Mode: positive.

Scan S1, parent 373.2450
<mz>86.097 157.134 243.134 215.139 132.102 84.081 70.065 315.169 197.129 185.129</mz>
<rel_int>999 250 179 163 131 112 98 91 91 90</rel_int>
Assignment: Likely formula C17H32N4O5 ([M+H]+, ion C17H33N4O5+). Class: Polypeptides. (p = 0.96). RT 141 s.
Peak formulas, by exact mass: 70.065 C4H8N+; 84.081 C5H10N+; 86.097 C5H12N+; 132.102 C6H14NO2+; 157.134 C8H17N2O+; 185.129 C9H17N2O2+; 197.129 C10H17N2O2+; 215.139 C10H19N2O3+; 243.134 C11H19N2O4+; 315.169 C13H23N4O5+ loss of C4H10

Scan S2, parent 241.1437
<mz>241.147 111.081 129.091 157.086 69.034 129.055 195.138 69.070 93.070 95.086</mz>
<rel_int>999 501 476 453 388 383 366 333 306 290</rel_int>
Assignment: Unknown. RT 162 s.

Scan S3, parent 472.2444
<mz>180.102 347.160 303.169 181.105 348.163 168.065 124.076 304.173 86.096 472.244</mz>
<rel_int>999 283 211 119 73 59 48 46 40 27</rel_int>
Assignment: Not annotated. RT 200 s.

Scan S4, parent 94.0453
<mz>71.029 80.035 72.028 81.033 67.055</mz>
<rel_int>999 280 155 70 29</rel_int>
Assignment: Unknown. RT 210 s.

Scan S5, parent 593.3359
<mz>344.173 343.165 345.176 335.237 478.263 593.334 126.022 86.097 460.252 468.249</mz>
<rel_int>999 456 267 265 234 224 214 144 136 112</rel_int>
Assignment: Likely formula C33H44N4O6 ([M+H]+, ion C33H45N4O6+). (p = 0.92). RT 216 s.
Possible structures for C33H44N4O6 [M+H]+ (probability): Urobilinogen, CCC1=C(C)C(Cc2[nH]c(Cc3[nH]c(CC4NC(=O)C(C)=C4CC)c(C)c3CCC(=O)O)c(CCC(=O)O)c2C)NC1=O, p=0.39; CCC1=C(C)C(Cc2[nH]c(Cc3[nH]c(CC4NC(=O)C(CC)=C4C)c(C)c3CCC(=O)O)c(CCC(=O)O)c2C)NC1=O, p=0.07; CCC=C(C)C(CC1=NC(=Cc2[nH]c(CC3NC(=O)C(C)=C3CC)c(C)c2CCC(=O)O)C(CCC(=O)O)=C1C)NC=O, p=0.04; not listed, p=0.50
Peak formulas, by exact mass: 86.097 C5H12N+; 335.237 C24H31O+; 343.165 C19H23N2O4+; 593.334 C33H45N4O6+ (precursor)

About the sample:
Organism or sample type: Mus musculus
Instrument: Q-Exactive
Preparation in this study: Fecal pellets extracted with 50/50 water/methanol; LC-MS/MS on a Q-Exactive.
Time: collection 1
Genotype: LDLR knockout
Dose: 8 weeks
Cage: 2
Latitude and longitude as deposited: 32.84 N, 117.26 W
Medium: high-fat diet
Treatment: intermittent hypoxia (IHH)
Material: feces
Extract: 50/50 water/methanol
Setting: In chamber
Dataset: Mouse Fecal Metabolites
